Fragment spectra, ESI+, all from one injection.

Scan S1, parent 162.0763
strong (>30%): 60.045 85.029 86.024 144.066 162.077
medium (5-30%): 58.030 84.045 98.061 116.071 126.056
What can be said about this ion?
Ion formula C6H12NO4+; adduct and structure open. Estimated probability 1.00. Elutes at 13.9 min.
Candidates, with the chance of each: 0.11 2-amino-3,4,5,6-tetrahydroxyhexanal, NC(C=O)C(O)C(O)C(O)CO as [M+H-H2O]+; 0.05 Glucosamine, NC1C(O)OC(CO)C(O)C1O as [M+H-H2O]+; 0.03 3-amino-2,3-dideoxy-scyllo-inosose, NC1CC(=O)C(O)C(O)C1O as [M+H]+; 0.81 something else
Peaks: m/z 58.030 C2H4NO+; m/z 60.045 C2H6NO+; m/z 84.045 C4H6NO+ (C2H6O3 lost); m/z 85.029 C4H5O2+ (C2H7NO2 lost); m/z 86.024 C3H4NO2+ (C3H8O2 lost); m/z 98.061 C5H8NO+ (CH2O2 + H2O lost); m/z 116.071 C5H10NO2+ (CH2O2 lost); m/z 126.056 C6H8NO2+ (2 H2O lost); m/z 144.066 C6H10NO3+ (H2O lost); m/z 162.077 C6H12NO4+ precursor

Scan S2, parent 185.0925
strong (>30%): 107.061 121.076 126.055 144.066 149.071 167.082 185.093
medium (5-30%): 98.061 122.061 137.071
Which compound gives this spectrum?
Ion formula C8H13N2O3+; adduct and structure open. Estimated probability 0.99. Elutes at 14.0 min.
Peaks: m/z 98.061 C5H8NO+ (C3H5NO2 lost); m/z 107.061 C6H7N2+ (C2H6O3 lost); m/z 121.076 C7H9N2+ (CH2O2 + H2O lost); m/z 122.061 C7H8NO+ (CH5NO2 lost); m/z 126.055 C6H8NO2+ (C2H5NO lost); m/z 137.071 C7H9N2O+ (CH4O2 lost); m/z 144.066 C6H10NO3+ (C2H3N lost); m/z 149.071 C8H9N2O+ (2 H2O lost); m/z 167.082 C8H11N2O2+ (H2O lost); m/z 185.093 C8H13N2O3+ precursor

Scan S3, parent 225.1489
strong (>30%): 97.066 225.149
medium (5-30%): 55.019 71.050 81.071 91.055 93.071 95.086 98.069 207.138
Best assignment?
Ion formula C13H21O3+; adduct and structure open. Estimated probability 1.00. Elutes at 14.5 min.
Peaks: m/z 55.019 C3H3O+; m/z 71.050 C4H7O+; m/z 81.071 C6H9+; m/z 91.055 C7H7+; m/z 93.071 C7H9+; m/z 95.086 C7H11+; m/z 97.066 C6H9O+; m/z 207.138 C13H19O2+ (H2O lost); m/z 225.149 C13H21O3+ precursor

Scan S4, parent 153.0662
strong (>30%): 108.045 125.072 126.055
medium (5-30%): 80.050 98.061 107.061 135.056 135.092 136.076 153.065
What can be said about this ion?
Ion formula C7H9N2O2+; adduct and structure open. Estimated probability 0.99. Elutes at 14.6 min.
Peaks: m/z 80.050 C5H6N+ (C2H3NO2 lost); m/z 98.061 C5H8NO+ (C2HNO lost); m/z 107.061 C6H7N2+ (CH2O2 lost); m/z 108.045 C6H6NO+ (CH3NO lost); m/z 125.072 C6H9N2O+ (CO lost); m/z 126.055 C6H8NO2+ (HCN lost); m/z 135.056 C7H7N2O+ (H2O lost); m/z 153.065 C7H9N2O2+ precursor

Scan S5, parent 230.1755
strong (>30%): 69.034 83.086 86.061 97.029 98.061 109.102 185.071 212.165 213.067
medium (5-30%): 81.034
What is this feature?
Ion formula C12H24NO3+; adduct and structure open. Estimated probability 0.99. Elutes at 14.1 min.
Peaks: m/z 69.034 C4H5O+; m/z 81.034 C5H5O+; m/z 83.086 C6H11+; m/z 86.061 C4H8NO+; m/z 97.029 C5H5O2+; m/z 98.061 C5H8NO+; m/z 109.102 C8H13+; m/z 212.165 C12H22NO2+ (H2O lost)

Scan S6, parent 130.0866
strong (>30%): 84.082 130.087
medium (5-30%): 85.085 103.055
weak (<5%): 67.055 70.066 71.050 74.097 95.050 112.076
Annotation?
Ion C6H12NO2+, likely [M+H]+ of C6H11NO2; structure open. Estimated probability 0.91. Elutes at 14.0 min.
Peaks: m/z 67.055 C5H7+ (CH5NO2 lost); m/z 71.050 C4H7O+ (C2H5NO lost); m/z 84.082 C5H10N+ (CH2O2 lost); m/z 95.050 C6H7O+ (H2O + NH3 lost); m/z 130.087 C6H12NO2+ precursor

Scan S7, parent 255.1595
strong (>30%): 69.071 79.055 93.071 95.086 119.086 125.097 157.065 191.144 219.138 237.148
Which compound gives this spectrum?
Ion formula C14H23O4+; adduct and structure open. Estimated probability 0.99. Elutes at 14.1 min.
Peaks: m/z 69.071 C5H9+; m/z 79.055 C6H7+; m/z 93.071 C7H9+; m/z 95.086 C7H11+; m/z 119.086 C9H11+; m/z 125.097 C8H13O+; m/z 157.065 C11H9O+ (C3H14O3 lost); m/z 191.144 C13H19O+ (CH2O2 + H2O lost); m/z 219.138 C14H19O2+ (2 H2O lost)

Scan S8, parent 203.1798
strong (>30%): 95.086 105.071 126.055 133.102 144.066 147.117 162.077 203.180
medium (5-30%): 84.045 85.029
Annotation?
Ion formula C15H23+; adduct and structure open. Estimated probability 1.00. Elutes at 14.6 min.
Peaks: m/z 95.086 C7H11+; m/z 105.071 C8H9+ (C7H14 lost); m/z 133.102 C10H13+ (C5H10 lost); m/z 147.117 C11H15+ (C4H8 lost); m/z 203.180 C15H23+ precursor

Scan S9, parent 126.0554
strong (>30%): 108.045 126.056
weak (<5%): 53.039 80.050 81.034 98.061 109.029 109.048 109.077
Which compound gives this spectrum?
Ion formula C6H8NO2+; adduct and structure open. Estimated probability 1.00. Elutes at 14.7 min.
Peaks: m/z 80.050 C5H6N+ (CH2O2 lost); m/z 81.034 C5H5O+ (CH3NO lost); m/z 108.045 C6H6NO+ (H2O lost); m/z 126.056 C6H8NO2+ precursor

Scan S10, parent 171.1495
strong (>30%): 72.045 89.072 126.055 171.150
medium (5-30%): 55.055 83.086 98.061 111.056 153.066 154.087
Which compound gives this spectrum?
Ion C9H19N2O+, likely [M+H]+ of C9H18N2O; structure open. Estimated probability 0.95. Elutes at 14.3 min.
Candidates for C9H18N2O [M+H]+, with the chance of each: 0.20 3-Cyclohexyl-1,1-dimethylurea, CN(C)C(=O)NC1CCCCC1; 0.80 something else
Peaks: m/z 55.055 C4H7+; m/z 72.045 C3H6NO+ (C6H13N lost); m/z 83.086 C6H11+ (C3H8N2O lost); m/z 89.072 C3H9N2O+ (C6H10 lost); m/z 98.061 C5H8NO+ (C4H11N lost); m/z 171.150 C9H19N2O+ precursor

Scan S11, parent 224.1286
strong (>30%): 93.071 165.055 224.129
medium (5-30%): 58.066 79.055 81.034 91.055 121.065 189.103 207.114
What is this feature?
Ion formula C12H18NO3+; adduct and structure open. Estimated probability 1.00. Elutes at 14.3 min.
Candidates for C12H18NO3 [M]+, with the chance of each: 0.10 tyrosine betaine, C[N+](C)(C)C(Cc1ccc(O)cc1)C(=O)O; 0.05 C[N+](C)(C)CC(OC(=O)O)c1ccccc1 (in silico); 0.85 something else
Peaks: m/z 58.066 C3H8N+; m/z 79.055 C6H7+; m/z 81.034 C5H5O+; m/z 91.055 C7H7+; m/z 93.071 C7H9+; m/z 121.065 C8H9O+; m/z 165.055 C9H9O3+ (C3H9N lost); m/z 224.129 C12H18NO3+ precursor

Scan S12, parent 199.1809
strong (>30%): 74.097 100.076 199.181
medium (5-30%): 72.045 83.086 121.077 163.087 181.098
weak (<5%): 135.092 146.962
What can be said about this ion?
Ion C11H23N2O+, likely [M+H]+ of C11H22N2O; structure open. Estimated probability 0.98. Elutes at 14.3 min.
Candidates for C11H22N2O [M+H]+, with the chance of each: 0.17 3-cyclohexyl-1,1-diethylurea, CCN(CC)C(=O)NC1CCCCC1; 0.05 3-(cyclopentylmethyl)-1,1-diethylurea, CCN(CC)C(=O)NCC1CCCC1; 0.78 something else
Peaks: m/z 72.045 C3H6NO+; m/z 74.097 C4H12N+; m/z 83.086 C6H11+; m/z 100.076 C5H10NO+ (C6H13N lost); m/z 199.181 C11H23N2O+ precursor

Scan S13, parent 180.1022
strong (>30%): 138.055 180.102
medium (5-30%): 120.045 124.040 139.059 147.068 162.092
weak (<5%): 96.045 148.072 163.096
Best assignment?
Ion C10H14NO2+, likely [M+H]+ of C10H13NO2; structure open. Estimated probability 0.98. Elutes at 14.1 min.
Peaks: m/z 96.045 C5H6NO+ (C5H8O lost); m/z 120.045 C7H6NO+ (C3H8O lost); m/z 124.040 C6H6NO2+ (C4H8 lost); m/z 138.055 C7H8NO2+ (C3H6 lost); m/z 147.068 C9H9NO+•; m/z 162.092 C10H12NO+ (H2O lost); m/z 180.102 C10H14NO2+ precursor

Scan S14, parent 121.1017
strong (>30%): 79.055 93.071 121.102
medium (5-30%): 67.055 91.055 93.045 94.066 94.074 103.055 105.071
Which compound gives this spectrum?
Ion formula C9H13+; adduct and structure open. Estimated probability 0.96. Elutes at 14.0 min.
Peaks: m/z 67.055 C5H7+ (C4H6 lost); m/z 79.055 C6H7+ (C3H6 lost); m/z 91.055 C7H7+ (C2H6 lost); m/z 93.071 C7H9+ (C2H4 lost); m/z 105.071 C8H9+ (CH4 lost); m/z 121.102 C9H13+ precursor

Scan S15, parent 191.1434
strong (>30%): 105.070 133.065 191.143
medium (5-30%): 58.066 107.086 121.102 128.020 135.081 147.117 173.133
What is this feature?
Ion formula C13H19O+; adduct and structure open. Estimated probability 1.00. Elutes at 14.0 min.
Peaks: m/z 105.070 C8H9+ (C5H10O lost); m/z 107.086 C8H11+ (C5H8O lost); m/z 121.102 C9H13+ (C4H6O lost); m/z 133.065 C9H9O+ (C4H10 lost); m/z 135.081 C9H11O+ (C4H8 lost); m/z 147.117 C11H15+ (C2H4O lost); m/z 173.133 C13H17+ (H2O lost); m/z 191.143 C13H19O+ precursor

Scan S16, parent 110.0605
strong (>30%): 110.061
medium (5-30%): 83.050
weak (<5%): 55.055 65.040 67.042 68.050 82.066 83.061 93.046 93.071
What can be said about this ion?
Ion formula C6H8NO+; adduct and structure open. Estimated probability 0.95. Elutes at 14.1 min.
Peaks: m/z 55.055 C4H7+ (C2HNO lost); m/z 65.040 C5H5+ (CH3NO lost); m/z 68.050 C4H6N+ (C2H2O lost); m/z 82.066 C5H8N+ (CO lost); m/z 83.050 C5H7O+ (HCN lost); m/z 110.061 C6H8NO+ precursor

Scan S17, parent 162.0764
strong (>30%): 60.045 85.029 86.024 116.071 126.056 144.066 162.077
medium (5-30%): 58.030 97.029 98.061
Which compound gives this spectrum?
Ion formula C6H12NO4+; adduct and structure open. Estimated probability 1.00. Elutes at 14.7 min.
Candidates, with the chance of each: 0.11 2-amino-3,4,5,6-tetrahydroxyhexanal, NC(C=O)C(O)C(O)C(O)CO as [M+H-H2O]+; 0.05 Glucosamine, NC1C(O)OC(CO)C(O)C1O as [M+H-H2O]+; 0.03 3-amino-2,3-dideoxy-scyllo-inosose, NC1CC(=O)C(O)C(O)C1O as [M+H]+; 0.81 something else
Peaks: m/z 58.030 C2H4NO+; m/z 60.045 C2H6NO+; m/z 85.029 C4H5O2+ (C2H7NO2 lost); m/z 86.024 C3H4NO2+ (C3H8O2 lost); m/z 97.029 C5H5O2+ (CH7NO2 lost); m/z 98.061 C5H8NO+ (CH2O2 + H2O lost); m/z 116.071 C5H10NO2+ (CH2O2 lost); m/z 126.056 C6H8NO2+ (2 H2O lost); m/z 144.066 C6H10NO3+ (H2O lost); m/z 162.077 C6H12NO4+ precursor

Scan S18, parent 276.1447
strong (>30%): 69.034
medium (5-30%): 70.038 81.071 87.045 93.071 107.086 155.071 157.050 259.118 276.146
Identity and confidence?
Ion formula C12H22NO6+; adduct and structure open. Estimated probability 1.00. Elutes at 14.5 min.
Peaks: m/z 69.034 C4H5O+; m/z 81.071 C6H9+; m/z 87.045 C4H7O2+; m/z 93.071 C7H9+; m/z 107.086 C8H11+; m/z 155.071 C8H11O3+; m/z 157.050 C7H9O4+; m/z 276.146 C12H22NO6+ precursor

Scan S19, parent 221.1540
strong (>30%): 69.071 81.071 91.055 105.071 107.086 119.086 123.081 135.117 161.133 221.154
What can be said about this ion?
Ion formula C14H21O2+; adduct and structure open. Estimated probability 1.00. Elutes at 14.7 min.
Peaks: m/z 69.071 C5H9+; m/z 81.071 C6H9+; m/z 91.055 C7H7+; m/z 105.071 C8H9+; m/z 107.086 C8H11+; m/z 119.086 C9H11+; m/z 123.081 C8H11O+ (C6H10O lost); m/z 135.117 C10H15+ (C4H6O2 lost); m/z 161.133 C12H17+ (C2H4O2 lost); m/z 221.154 C14H21O2+ precursor

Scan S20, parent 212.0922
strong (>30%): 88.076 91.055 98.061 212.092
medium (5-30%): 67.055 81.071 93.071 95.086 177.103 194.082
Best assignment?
Ion formula C10H14NO4+; adduct and structure open. Estimated probability 0.99. Elutes at 14.1 min.
Peaks: m/z 67.055 C5H7+; m/z 81.071 C6H9+; m/z 88.076 C4H10NO+; m/z 91.055 C7H7+; m/z 93.071 C7H9+; m/z 95.086 C7H11+; m/z 98.061 C5H8NO+; m/z 194.082 C10H12NO3+ (H2O lost); m/z 212.092 C10H14NO4+ precursor

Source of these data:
Species: Cyrtopodium glutiniferum
Instrument: Q Exactive Plus
Preparation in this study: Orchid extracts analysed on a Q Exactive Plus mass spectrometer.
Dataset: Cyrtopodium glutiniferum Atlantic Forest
